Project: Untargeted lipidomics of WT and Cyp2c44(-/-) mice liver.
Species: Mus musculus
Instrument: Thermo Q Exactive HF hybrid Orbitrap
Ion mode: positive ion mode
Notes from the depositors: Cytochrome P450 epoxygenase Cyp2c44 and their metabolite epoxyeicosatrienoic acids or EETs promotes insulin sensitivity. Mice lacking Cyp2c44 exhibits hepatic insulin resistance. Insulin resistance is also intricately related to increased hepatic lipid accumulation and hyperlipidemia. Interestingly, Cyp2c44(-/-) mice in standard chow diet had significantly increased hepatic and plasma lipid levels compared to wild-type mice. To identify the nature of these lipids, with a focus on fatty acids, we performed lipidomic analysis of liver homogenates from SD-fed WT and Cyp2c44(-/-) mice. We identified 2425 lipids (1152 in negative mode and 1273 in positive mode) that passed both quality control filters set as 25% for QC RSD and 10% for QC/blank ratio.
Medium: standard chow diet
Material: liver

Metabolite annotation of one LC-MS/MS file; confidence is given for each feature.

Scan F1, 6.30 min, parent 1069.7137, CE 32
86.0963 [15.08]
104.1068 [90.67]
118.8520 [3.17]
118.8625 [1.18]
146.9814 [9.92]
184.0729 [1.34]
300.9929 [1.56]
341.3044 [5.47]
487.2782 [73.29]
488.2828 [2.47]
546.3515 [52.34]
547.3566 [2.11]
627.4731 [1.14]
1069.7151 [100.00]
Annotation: Composition C52H108N2NaO14P2+; not identified further. Class: Glycerophospholipids.
Annotated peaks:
  1069.7151 C52H108N2NaO14P2+ precursor
  146.9814 C2H5NaO4P+
  104.1068 C5H14NO+
  86.0963 C5H12N+

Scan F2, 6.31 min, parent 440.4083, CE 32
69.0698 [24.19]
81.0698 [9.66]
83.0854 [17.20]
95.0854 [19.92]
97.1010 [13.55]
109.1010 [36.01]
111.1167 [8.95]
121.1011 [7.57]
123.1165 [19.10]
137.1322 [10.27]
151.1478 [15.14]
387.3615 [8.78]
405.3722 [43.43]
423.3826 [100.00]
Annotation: Likely formula C27H50O3 ([M+NH4]+, ion C27H54NO3+).
Annotated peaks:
  423.3826 C27H51O3+
  405.3722 C27H49O2+
  387.3615 C27H47O+
  151.1478 C11H19+
  137.1322 C10H17+
  111.1167 C8H15+
  109.1010 C8H13+
  97.1010 C7H13+
  95.0854 C7H11+
  83.0854 C6H11+
  81.0698 C6H9+
  69.0698 C5H9+

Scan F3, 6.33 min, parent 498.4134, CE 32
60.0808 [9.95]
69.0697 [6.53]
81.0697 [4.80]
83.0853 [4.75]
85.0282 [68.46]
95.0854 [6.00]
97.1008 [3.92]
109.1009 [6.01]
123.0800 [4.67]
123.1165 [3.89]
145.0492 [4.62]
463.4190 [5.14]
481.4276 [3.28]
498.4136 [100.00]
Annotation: Level 3: CAR 22:1;O | C29H55NO5 | [M+H]+.
Annotated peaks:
  498.4136 C29H56NO5+ precursor
  145.0492 C6H9O4+
  109.1009 C8H13+
  97.1008 C7H13+
  95.0854 C7H11+
  85.0282 C4H5O2+
  83.0853 C6H11+
  81.0697 C6H9+
  69.0697 C5H9+
  60.0808 C3H10N+

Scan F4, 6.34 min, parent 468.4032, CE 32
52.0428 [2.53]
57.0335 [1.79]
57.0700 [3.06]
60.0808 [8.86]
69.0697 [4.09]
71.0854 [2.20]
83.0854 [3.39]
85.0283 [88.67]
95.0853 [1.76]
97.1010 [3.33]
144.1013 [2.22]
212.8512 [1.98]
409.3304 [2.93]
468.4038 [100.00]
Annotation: Fragments are those of a acylcarnitine. Mass fits CAR 21:1, C28H53NO4, as [M+H]+.
Annotated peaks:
  468.4038 C28H54NO4+ precursor
  85.0283 C4H5O2+
  69.0697 C5H9+
  60.0808 C3H10N+

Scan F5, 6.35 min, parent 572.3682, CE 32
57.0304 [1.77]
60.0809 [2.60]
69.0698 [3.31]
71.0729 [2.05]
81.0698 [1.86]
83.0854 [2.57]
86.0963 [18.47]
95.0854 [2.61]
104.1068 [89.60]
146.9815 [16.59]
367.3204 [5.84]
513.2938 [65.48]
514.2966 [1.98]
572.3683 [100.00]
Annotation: Likely formula C28H56NO7P ([M+Na]+, ion C28H56NNaO7P+). Class: Glycerophospholipids.
Annotated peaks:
  572.3683 C28H56NNaO7P+ precursor
  513.2938 C25H47NaO7P+
  367.3204 C23H43O3+
  146.9815 C2H5NaO4P+
  104.1068 C5H14NO+
  86.0963 C5H12N+

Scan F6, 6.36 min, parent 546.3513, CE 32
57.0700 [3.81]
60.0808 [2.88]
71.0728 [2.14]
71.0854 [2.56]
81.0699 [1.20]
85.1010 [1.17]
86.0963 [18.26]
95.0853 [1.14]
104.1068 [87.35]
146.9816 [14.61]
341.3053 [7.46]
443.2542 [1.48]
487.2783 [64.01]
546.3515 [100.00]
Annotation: Composition C26H54NNaO7P+; not identified further. Class: Glycerophospholipids.
Annotated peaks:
  546.3515 C26H54NNaO7P+ precursor
  487.2783 C23H45NaO7P+
  341.3053 C21H41O3+
  146.9816 C2H5NaO4P+
  104.1068 C5H14NO+
  86.0963 C5H12N+
  57.0700 C4H9+

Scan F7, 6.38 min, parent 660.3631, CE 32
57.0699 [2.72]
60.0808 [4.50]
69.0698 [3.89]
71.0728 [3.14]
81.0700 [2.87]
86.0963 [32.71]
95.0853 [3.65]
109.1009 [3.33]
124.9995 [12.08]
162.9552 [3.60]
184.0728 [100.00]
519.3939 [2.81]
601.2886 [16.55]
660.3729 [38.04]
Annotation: Composition C31H60KNO9P+; not identified further. Another ion of the same compound would help confirm this.
Annotated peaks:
  601.2886 C28H51KO9P+
  86.0963 C5H12N+
  60.0808 C3H10N+

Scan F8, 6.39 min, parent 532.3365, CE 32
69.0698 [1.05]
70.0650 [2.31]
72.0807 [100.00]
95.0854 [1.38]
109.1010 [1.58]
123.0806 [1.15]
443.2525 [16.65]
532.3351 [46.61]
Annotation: Likely formula C25H52NO7P ([M+Na]+, ion C25H52NNaO7P+). Class: Glycerophospholipids. Another ion of the same compound would help confirm this.
Annotated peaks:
  532.3351 C25H52NNaO7P+ precursor
  443.2525 C21H41NaO6P+
  72.0807 C4H10N+

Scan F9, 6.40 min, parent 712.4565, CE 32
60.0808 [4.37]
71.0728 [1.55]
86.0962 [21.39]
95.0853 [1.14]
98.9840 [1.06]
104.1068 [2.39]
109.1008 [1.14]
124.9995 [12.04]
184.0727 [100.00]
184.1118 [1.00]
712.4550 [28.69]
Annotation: Composition C38H67NO9P+; not identified further.
Annotated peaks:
  712.4550 C38H67NO9P+ precursor
  184.0727 C5H15NO4P+
  124.9995 C2H6O4P+
  86.0962 C5H12N+
  60.0808 C3H10N+

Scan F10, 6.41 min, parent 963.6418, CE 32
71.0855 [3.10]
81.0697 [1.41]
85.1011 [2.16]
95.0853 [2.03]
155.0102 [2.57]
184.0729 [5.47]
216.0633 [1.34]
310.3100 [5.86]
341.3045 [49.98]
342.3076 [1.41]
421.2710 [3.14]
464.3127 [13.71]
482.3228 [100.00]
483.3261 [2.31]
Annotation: Composition C46H97N2O14P2+; not identified further. Class: Glycerophospholipids.
Annotated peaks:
  341.3045 C21H41O3+
  310.3100 C20H40NO+
  184.0729 C5H15NO4P+

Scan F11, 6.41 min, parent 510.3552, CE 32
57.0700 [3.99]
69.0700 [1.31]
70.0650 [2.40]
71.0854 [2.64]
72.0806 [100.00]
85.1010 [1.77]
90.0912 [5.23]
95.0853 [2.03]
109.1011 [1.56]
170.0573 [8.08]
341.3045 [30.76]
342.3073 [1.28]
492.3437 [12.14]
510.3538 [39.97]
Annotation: Likely formula C25H52NO7P ([M+H]+, ion C25H53NO7P+). Class: Glycerophospholipids.
Annotated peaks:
  510.3538 C25H53NO7P+ precursor
  492.3437 C25H51NO6P+
  341.3045 C21H41O3+
  170.0573 C4H13NO4P+
  90.0912 C4H12NO+
  72.0806 C4H10N+
Structure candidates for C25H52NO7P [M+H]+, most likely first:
  CCCCCCCCCCCCCCCCCC(=O)OCC(O)COP(=O)(O)OCCN(C)C: 46%
  CCCCCCCCCCCCCCCCCC(=O)OC(CO)COP(=O)(O)OCCN(C)C: 3%
  other: 51%

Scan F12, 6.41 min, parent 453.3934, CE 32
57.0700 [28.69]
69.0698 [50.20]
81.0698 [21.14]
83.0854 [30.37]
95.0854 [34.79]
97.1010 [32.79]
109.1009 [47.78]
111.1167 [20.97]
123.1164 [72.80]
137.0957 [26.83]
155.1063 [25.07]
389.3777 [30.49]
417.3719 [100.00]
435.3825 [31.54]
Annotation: Likely formula C28H52O4 ([M+H]+, ion C28H53O4+).
Annotated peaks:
  435.3825 C28H51O3+
  417.3719 C28H49O2+
  389.3777 C27H49O+
  155.1063 C9H15O2+
  137.0957 C9H13O+
  111.1167 C8H15+
  109.1009 C8H13+
  97.1010 C7H13+
  95.0854 C7H11+
  83.0854 C6H11+
  81.0698 C6H9+
  69.0698 C5H9+
  57.0700 C4H9+

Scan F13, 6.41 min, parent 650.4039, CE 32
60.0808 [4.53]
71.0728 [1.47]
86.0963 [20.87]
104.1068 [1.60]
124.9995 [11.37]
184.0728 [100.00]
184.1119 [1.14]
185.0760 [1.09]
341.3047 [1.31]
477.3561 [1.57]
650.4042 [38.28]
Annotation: [M]+ of PC 24:2;O2, C32H61NO10P.
Annotated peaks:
  650.4042 C32H61NO10P+ precursor
  184.0728 C5H15NO4P+
  124.9995 C2H6O4P+
  86.0963 C5H12N+
  60.0808 C3H10N+

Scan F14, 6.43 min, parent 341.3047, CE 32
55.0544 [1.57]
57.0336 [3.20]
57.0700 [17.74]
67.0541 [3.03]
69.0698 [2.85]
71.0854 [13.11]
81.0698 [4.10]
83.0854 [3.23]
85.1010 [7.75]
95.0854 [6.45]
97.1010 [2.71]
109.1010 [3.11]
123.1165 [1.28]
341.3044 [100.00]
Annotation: Composition C21H41O3+; not identified further. Co-elutes with F10, which gives this ion as a fragment: possibly formed in the source.
Annotated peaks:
  341.3044 C21H41O3+ precursor
  109.1010 C8H13+
  97.1010 C7H13+
  95.0854 C7H11+
  85.1010 C6H13+
  83.0854 C6H11+
  81.0698 C6H9+
  71.0854 C5H11+
  69.0698 C5H9+
  67.0541 C5H7+
  57.0700 C4H9+
  57.0336 C3H5O+
  55.0544 C4H7+

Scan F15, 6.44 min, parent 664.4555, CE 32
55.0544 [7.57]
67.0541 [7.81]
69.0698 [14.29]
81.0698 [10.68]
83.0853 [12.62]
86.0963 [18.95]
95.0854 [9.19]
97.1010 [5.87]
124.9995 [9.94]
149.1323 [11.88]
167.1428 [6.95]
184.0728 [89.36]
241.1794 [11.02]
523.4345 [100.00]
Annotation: Composition C34H67NO9P+; not identified further. Class: Glycerophospholipids.
Annotated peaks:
  523.4345 C32H59O5+
  241.1794 C14H25O3+
  184.0728 C5H15NO4P+
  167.1428 C11H19O+
  149.1323 C11H17+
  124.9995 C2H6O4P+
  97.1010 C7H13+
  95.0854 C7H11+
  86.0963 C5H12N+
  83.0853 C6H11+
  81.0698 C6H9+
  69.0698 C5H9+
  67.0541 C5H7+
  55.0544 C4H7+

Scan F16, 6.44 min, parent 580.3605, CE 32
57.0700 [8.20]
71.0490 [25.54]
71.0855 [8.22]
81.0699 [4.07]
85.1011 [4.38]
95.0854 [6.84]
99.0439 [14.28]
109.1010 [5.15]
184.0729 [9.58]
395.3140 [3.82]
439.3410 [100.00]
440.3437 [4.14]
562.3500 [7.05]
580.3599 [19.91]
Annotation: Composition C28H55NO9P+; not identified further. Class: Glycerophospholipids.
Annotated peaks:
  580.3599 C28H55NO9P+ precursor
  562.3500 C28H53NO8P+
  439.3410 C26H47O5+
  184.0729 C5H15NO4P+
  109.1010 C8H13+
  99.0439 C5H7O2+
  95.0854 C7H11+
  85.1011 C6H13+
  81.0699 C6H9+
  71.0855 C5H11+
  71.0490 C4H7O+
  57.0700 C4H9+

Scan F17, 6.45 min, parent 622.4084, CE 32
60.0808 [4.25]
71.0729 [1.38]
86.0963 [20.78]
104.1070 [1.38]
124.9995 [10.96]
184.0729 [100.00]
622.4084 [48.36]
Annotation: Likely formula C31H61NO9P ([M]+, ion C31H61NO9P+). Class: Glycerophospholipids.
Annotated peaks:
  622.4084 C31H61NO9P+ precursor
  184.0729 C5H15NO4P+
  124.9995 C2H6O4P+
  86.0963 C5H12N+
  60.0808 C3H10N+

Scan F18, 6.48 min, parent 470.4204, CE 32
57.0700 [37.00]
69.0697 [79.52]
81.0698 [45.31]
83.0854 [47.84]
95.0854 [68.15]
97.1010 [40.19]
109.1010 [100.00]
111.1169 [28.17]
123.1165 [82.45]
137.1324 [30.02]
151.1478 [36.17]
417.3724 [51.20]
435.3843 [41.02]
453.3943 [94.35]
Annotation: Composition C28H56NO4+; not identified further.
Annotated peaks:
  453.3943 C28H53O4+
  435.3843 C28H51O3+
  417.3724 C28H49O2+
  151.1478 C11H19+
  137.1324 C10H17+
  111.1169 C8H15+
  109.1010 C8H13+
  97.1010 C7H13+
  95.0854 C7H11+
  83.0854 C6H11+
  81.0698 C6H9+
  69.0697 C5H9+
  57.0700 C4H9+

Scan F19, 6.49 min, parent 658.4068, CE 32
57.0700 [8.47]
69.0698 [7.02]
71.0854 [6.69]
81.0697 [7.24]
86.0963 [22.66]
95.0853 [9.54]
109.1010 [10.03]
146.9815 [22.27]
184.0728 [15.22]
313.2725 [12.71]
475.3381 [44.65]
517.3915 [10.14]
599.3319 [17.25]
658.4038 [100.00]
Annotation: Composition C32H62NNaO9P+; not identified further. Class: Glycerophospholipids. Another ion of the same compound would help confirm this.
Annotated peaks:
  658.4038 C32H62NNaO9P+ precursor
  599.3319 C29H53NaO9P+
  313.2725 C19H37O3+
  146.9815 C2H5NaO4P+
  109.1010 C8H13+
  95.0853 C7H11+
  86.0963 C5H12N+
  81.0697 C6H9+
  71.0854 C5H11+
  69.0698 C5H9+
  57.0700 C4H9+

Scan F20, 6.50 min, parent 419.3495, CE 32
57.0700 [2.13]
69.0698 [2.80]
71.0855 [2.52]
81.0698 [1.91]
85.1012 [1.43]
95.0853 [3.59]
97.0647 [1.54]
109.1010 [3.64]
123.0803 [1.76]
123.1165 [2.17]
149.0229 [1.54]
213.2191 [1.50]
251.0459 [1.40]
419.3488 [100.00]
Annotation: Composition C27H47O3+; not identified further.
Annotated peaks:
  419.3488 C27H47O3+ precursor
  109.1010 C8H13+
  97.0647 C6H9O+
  95.0853 C7H11+
  85.1012 C6H13+
  81.0698 C6H9+
  71.0855 C5H11+
  69.0698 C5H9+
  57.0700 C4H9+
